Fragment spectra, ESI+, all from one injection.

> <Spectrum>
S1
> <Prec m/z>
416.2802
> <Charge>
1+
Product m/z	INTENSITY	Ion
55.0548	28	C4H7+
57.0704	16	C4H9+
67.0547	29	C5H7+
69.0703	52	C5H9+
71.0859	21	C5H11+
81.0701	54	C6H9+
83.0857	41	C6H11+
85.1014	12	C6H13+
90.9769	10
91.8902	12
93.0701	17	C7H9+
95.0857	71	C7H11+
97.1014	33	C7H13+
101.0598	13	C5H9O2+
107.0858	19	C8H11+
109.1015	54	C8H13+
111.0444	16	C6H7O2+
119.0860	18	C9H11+
121.1014	12	C9H13+
123.1171	20	C9H15+
129.0551	32	C6H9O3+
133.1016	15	C10H13+
136.0398	100	C7H6NO2+
137.0433	12
147.0656	16	C6H11O4+
147.1173	11	C11H15+
149.1330	11	C11H17+
152.0347	25	C7H6NO3+
154.0502	86	C7H8NO3+
201.1129	19	C10H17O4+
236.0921	13	C12H14NO4+
245.2267	14	C18H29+
250.1082	19	C13H16NO4+
263.2373	16	C18H31O+
278.1391	12	C15H20NO4+
416.2805	37	C25H38NO4+ precursor
Call: Composition C25H38NO4+; not identified further. Class: Benzene and substituted derivatives. tR 336 s.

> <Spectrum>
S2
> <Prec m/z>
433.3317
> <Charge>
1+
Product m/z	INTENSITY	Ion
57.0704	3
69.0702	3
81.0700	3
85.0650	4	C5H9O+
89.0599	3
90.9768	3
95.0857	7	C7H11+
97.0649	3
107.0857	6	C8H11+
109.1016	4	C8H13+
113.0600	6	C6H9O2+
119.0857	4
121.1016	3
123.0806	3
123.1169	3
133.1019	5	C10H13+
135.1173	5	C10H15+
136.0397	4
145.1017	4	C11H13+
147.1171	12	C11H15+
149.1334	3
159.1169	4
161.1327	8	C12H17+
173.1335	4
244.2922	3
255.2109	53	C19H27+
256.2147	11
273.2214	100	C19H29O+
273.2436	2
274.2248	20
284.7692	3
313.6666	2
357.2793	6	C24H37O2+ loss of C3H8O2
415.3210	27	C27H43O3+ loss of H2O
416.3239	11
433.3313	19	C27H45O4+ precursor
Call: Composition C27H45O4+; not identified further. tR 346 s.

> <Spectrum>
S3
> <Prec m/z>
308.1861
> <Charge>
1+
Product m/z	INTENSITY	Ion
60.0812	5	C3H10N+
85.0286	100	C4H5O2+
86.0320	3
86.0966	1
109.0649	1
121.1014	2
123.0444	4	C7H7O2+
144.1022	2
147.0807	24	C10H11O+
148.0842	2
165.0913	17	C10H13O2+
166.0949	1
249.1123	28	C14H17O4+ loss of C3H9N
250.1160	4
251.1276	1
308.1859	37	C17H26NO4+ precursor
Call: Composition C17H26NO4+; not identified further. tR 196 s.

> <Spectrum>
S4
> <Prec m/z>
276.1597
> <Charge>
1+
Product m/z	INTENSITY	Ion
69.0704	3	C5H9+
76.9425	2
86.0966	24	C5H12N+
90.9766	3
112.0759	9	C6H10NO+
123.0443	29	C7H7O2+
128.1072	4	C7H14NO+
138.0918	8	C8H12NO+
149.0602	5	C9H9O2+
153.1149	3
154.1231	5	C9H16NO+
160.0227	2
212.1648	13
257.0929	5
276.1597	100	C16H22NO3+ precursor
Call: Ion C16H22NO3+, likely [M+H]+ of C16H21NO3; structure open. tR 212 s.
Candidates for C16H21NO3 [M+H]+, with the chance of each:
O=C(C=CCCc1ccc(O)c(O)c1)N1CCCCC1 (in silico) 21%
not listed 79%

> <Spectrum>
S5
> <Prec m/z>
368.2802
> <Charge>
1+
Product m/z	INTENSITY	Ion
54.9596	4
60.0813	17	C3H10N+
67.9790	5
69.0702	10	C5H9+
70.8966	4
81.0701	6	C6H9+
85.0286	100	C4H5O2+
86.0319	10
90.9767	6
91.8893	8
96.9221	14
109.1014	9	C8H13+
123.0806	5	C8H11O+
124.8345	5
125.8555	5
144.1025	6	C7H14NO2+
189.1640	6	C14H21+
279.2308	5
312.6677	5
368.2799	50	C21H38NO4+ precursor
Call: Composition C21H38NO4+; not identified further. Class: Fatty Acyls. tR 265 s.

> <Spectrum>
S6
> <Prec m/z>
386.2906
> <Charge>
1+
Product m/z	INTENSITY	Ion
55.0548	4	C4H7+
57.0704	1
60.0813	20	C3H10N+
67.0546	12	C5H7+
69.0702	3	C5H9+
81.0701	21	C6H9+
82.0734	1
83.0857	22	C6H11+
84.0891	1
85.0286	16	C4H5O2+
85.0649	1
95.0856	64	C7H11+
96.0889	5
97.1013	7	C7H13+
109.1014	57	C8H13+
110.1048	5
123.1171	10	C9H15+
124.1208	1
144.1022	7	C7H14NO2+
145.0499	4	C6H9O4+
165.1641	19	C12H21+
166.1672	3
183.1749	19	C12H23O+
184.1781	2
189.1643	1
207.1748	1
327.2166	4	C18H31O5+ loss of C3H9N
386.2904	100	C21H40NO5+ precursor
Call: Composition C21H40NO5+; not identified further. Class: Fatty Acyls. tR 257 s.

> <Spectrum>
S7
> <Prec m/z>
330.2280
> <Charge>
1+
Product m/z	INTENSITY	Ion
60.0812	10	C3H10N+
67.0546	18	C5H7+
80.9482	2
81.0700	2
85.0286	13	C4H5O2+
107.0857	2
109.1014	100	C8H13+
110.1048	11
123.0444	23	C7H7O2+
126.9458	1
127.1121	43	C8H15O+
128.1153	3
136.9566	1
137.0602	1
144.1022	5	C7H14NO2+
145.0499	5	C6H9O4+
149.0600	4
163.0758	1
168.1876	1
169.1230	2
187.1332	2
209.0813	1
221.2154	1
252.1581	1
271.1545	8	C14H23O5+ loss of C3H9N
272.1577	2
277.0865	2
313.1067	1
319.1029	1
330.2277	94	C17H32NO5+ precursor
Call: Composition C17H32NO5+; not identified further. tR 188 s.

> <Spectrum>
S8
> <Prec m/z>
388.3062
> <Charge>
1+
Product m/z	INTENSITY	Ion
60.0813	18	C3H10N+
79.9680	5
85.0286	100	C4H5O2+
88.8640	4
89.0599	17
90.9770	5
91.8900	6
129.0723	5
133.0865	7
140.0916	5
198.8788	5
283.8466	6
311.2220	12	C18H31O4+ loss of C3H11NO
344.2430	6	C18H34NO5+ loss of C3H8
388.3062	54	C21H42NO5+ precursor
Call: Lipid: CAR 14:0;O (C21H41NO5, [M+H]+). tR 243 s.

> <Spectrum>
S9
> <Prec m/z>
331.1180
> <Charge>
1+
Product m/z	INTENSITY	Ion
57.9123	2
60.0812	11
61.0845	2
67.0546	24	C5H7+
68.0579	3
71.0493	2
80.9480	3
81.0701	2
81.9536	2
85.0286	9	C4H5O2+
109.1014	100	C8H13+
110.1047	12
110.1082	2
123.0443	64	C7H7O2+
124.0478	3
127.1121	38
128.1153	5
131.0495	3
137.0600	2
145.0499	4
149.0599	12	C9H9O2+
161.0601	3
177.0546	2
187.1327	2
209.0817	4
211.8315	2
249.0908	2
271.1543	7
272.1573	2
277.0864	5	C18H13O3+ loss of 3 H2O
295.0974	5	C18H15O4+ loss of 2 H2O
313.1064	3
Call: Ion C18H19O6+, likely [M+H]+ of C18H18O6; structure open. tR 187 s.

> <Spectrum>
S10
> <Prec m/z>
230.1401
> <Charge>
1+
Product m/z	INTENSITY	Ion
67.0547	5	C5H7+
69.0703	4	C5H9+
81.0701	4	C6H9+
95.0857	8	C7H11+
97.1014	6	C7H13+
98.1045	4
106.0401	11	C5H4N3+
107.0857	7	C8H11+
109.1014	7	C8H13+
110.0714	6	C5H8N3+
122.0716	8	C6H8N3+
129.9807	4
133.1608	4
137.0963	8
147.0669	21	C7H7N4+ loss of C5H9N
148.0872	14	C8H10N3+ loss of C4H6N2
149.0826	10	C7H9N4+ loss of C5H7N
149.1329	9
162.9980	6
163.0980	5	C8H11N4+ loss of C4H5N
165.9629	8
166.1595	7
176.1519	9
184.8893	14
187.0982	9	C10H11N4+ loss of C2H5N
188.0938	12	C9H10N5+ loss of C3H6
188.1064	34	C10H12N4+•
189.1136	15	C10H13N4+ loss of C2H3N
190.1094	7
191.1171	5	C9H13N5+•
192.9305	5
194.1550	5
195.1383	8
204.1443	5
212.1646	8
230.1402	100	C12H16N5+ precursor
Call: Composition C12H16N5+; not identified further. This ion alone may not settle the call. tR 445 s.

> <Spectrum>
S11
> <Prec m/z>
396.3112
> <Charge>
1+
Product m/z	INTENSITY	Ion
60.0813	17	C3H10N+
60.9964	4
69.0701	4
80.8745	4
80.9481	5
85.0286	100	C4H5O2+
86.0321	5
91.8901	6
96.8601	4
129.8470	4
144.1024	7	C7H14NO2+
161.1327	5	C12H17+
176.9673	4
344.8851	4
396.3108	45	C23H42NO4+ precursor
Call: Composition C23H42NO4+; not identified further. Class: Fatty Acyls. tR 287 s.

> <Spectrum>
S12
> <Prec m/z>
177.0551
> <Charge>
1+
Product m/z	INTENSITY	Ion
58.0447	2
58.9502	2
63.9684	2
64.0529	2
64.9779	2
73.0288	2
75.8865	2
88.0216	10
91.8887	3
109.8894	2
128.9510	3
149.0236	100	C8H5O3+ loss of C2H4
150.0268	11
150.0917	2
155.9750	2
167.8890	2
Call: Composition C10H9O3+; not identified further. May be an in-source fragment. tR 266 s.

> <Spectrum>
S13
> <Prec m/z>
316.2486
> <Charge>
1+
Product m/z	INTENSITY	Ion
60.0813	10	C3H10N+
81.0701	3	C6H9+
85.0286	100	C4H5O2+
85.9490	2
86.0320	3
100.9593	2
109.1170	2
124.0762	2
124.8664	2
144.1018	2	C7H14NO2+
148.1894	2
155.1436	3	C10H19O+
257.1750	11	C14H25O4+ loss of C3H9N
316.2486	44	C17H34NO4+ precursor
Call: CAR 10:0, C17H33NO4, [M+H]+ (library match). Compound class: acylcarnitine. tR 239 s.

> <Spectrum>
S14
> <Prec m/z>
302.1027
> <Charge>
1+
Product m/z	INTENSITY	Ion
90.9768	1
107.0493	100	C7H7O+
108.0446	1
108.0526	7
121.0651	4	C8H9O+
124.0762	4
136.0397	33	C7H6NO2+
137.0430	2
149.0600	2
154.0501	12	C7H8NO3+
155.0536	1
178.0503	3
180.1023	17
196.0612	2
284.0921	18	C16H14NO4+ loss of H2O
285.0948	3
302.1024	36	C16H16NO5+ precursor
Call: Ion C16H16NO5+, likely [M+H]+ of C16H15NO5; structure open. Class: Benzene and substituted derivatives. tR 188 s.

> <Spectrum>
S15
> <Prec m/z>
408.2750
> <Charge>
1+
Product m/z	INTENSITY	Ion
55.0549	6	C4H7+
57.0705	8	C4H9+
67.0548	5	C5H7+
69.0703	16	C5H9+
71.0860	6	C5H11+
80.9480	4
81.0701	13	C6H9+
83.0857	15	C6H11+
85.1014	4
90.9768	15
93.0700	4	C7H9+
95.0858	10	C7H11+
97.0651	7	C6H9O+
97.1014	14	C7H13+
107.0859	8	C8H11+
109.1014	6	C8H13+
111.0808	5	C7H11O+
121.1016	6	C9H13+
123.1172	5	C9H15+
135.1175	8	C10H15+
136.0398	45	C7H6NO2+
137.0434	7
152.0348	11	C7H6NO3+
154.0502	37	C7H8NO3+
180.0295	5	C8H6NO4+
219.2112	8	C16H27+
222.0766	5	C11H12NO4+
232.0972	4
236.0914	4
237.2220	5	C16H29O+
250.1085	8	C13H16NO4+
264.1230	4
278.1398	7	C15H20NO4+
372.2545	8	C23H34NO3+ loss of 2 H2O
390.2643	100	C23H36NO4+ loss of H2O
391.2678	32
Call: Composition C23H38NO5+; not identified further. Class: Benzene and substituted derivatives. tR 323 s.

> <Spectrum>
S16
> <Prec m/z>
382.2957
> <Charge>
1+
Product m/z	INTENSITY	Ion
55.0547	4
60.0813	24	C3H10N+
67.0547	2
69.0702	63	C5H9+
70.0735	3
81.0701	6	C6H9+
83.0858	8	C6H11+
85.0286	100	C4H5O2+
86.0319	4
90.9767	3
91.8887	3
95.0856	4
97.1013	5	C7H13+
103.0391	2
105.0704	2
107.0858	2
109.1014	21	C8H13+
111.1170	3
121.1013	3
123.1171	20	C9H15+
124.1203	2
135.1172	2
137.1330	2
139.1121	3
144.1021	5	C7H14NO2+
147.1170	4	C11H15+
153.1276	5	C10H17O+
165.1274	3
171.0652	2
203.1799	4
237.0799	1
241.1435	4
255.1590	2
323.2219	2
354.2138	1
382.2954	83	C22H40NO4+ precursor
Call: Fragments are those of a acylcarnitine. Mass fits CAR 15:2, C22H39NO4, as [M+H]+. tR 268 s.

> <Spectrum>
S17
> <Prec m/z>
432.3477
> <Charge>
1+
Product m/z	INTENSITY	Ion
59.0014	6
81.0701	6	C6H9+
84.0810	10	C5H10N+
89.0598	15
90.8884	6
90.9766	14
91.8893	14
103.8683	6
105.0699	6	C8H9+
112.0759	7	C6H10NO+
133.0861	8
145.1013	11	C11H13+
161.1328	19	C12H17+
255.2108	20	C19H27+
273.2215	57	C19H29O+
274.2246	16
348.3325	8
414.3367	100	C27H44NO2+ loss of H2O
415.3404	29
432.3491	38	C27H46NO3+ precursor
Call: Ion C27H46NO3+, likely [M+H]+ of C27H45NO3; structure open. Class: Steroids and steroid derivatives. tR 211 s.
Candidates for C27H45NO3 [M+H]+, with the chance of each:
CC1CNC2(OC3CC4C5CCC6CC(O)CCC6(C)C5CCC4(C)C3C2C)C(O)C1 9%
CC1CNC2C(C)C3C(CC4C5CCC6CC(O)CCC6(C)C5CCC43C)OC2(O)C1 4%
CC1CNC2(CC1O)OC1CC3C4CCC5CC(O)CCC5(C)C4CCC3(C)C1C2C 4%
not listed 83%

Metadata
Organism or sample type: Homo sapiens
Instrument: Q Exactive
Preparation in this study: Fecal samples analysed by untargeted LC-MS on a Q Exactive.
Clinical group: inflammatory bowel disease
Material: feces
Study: IBD Stool Samples Metabolomics
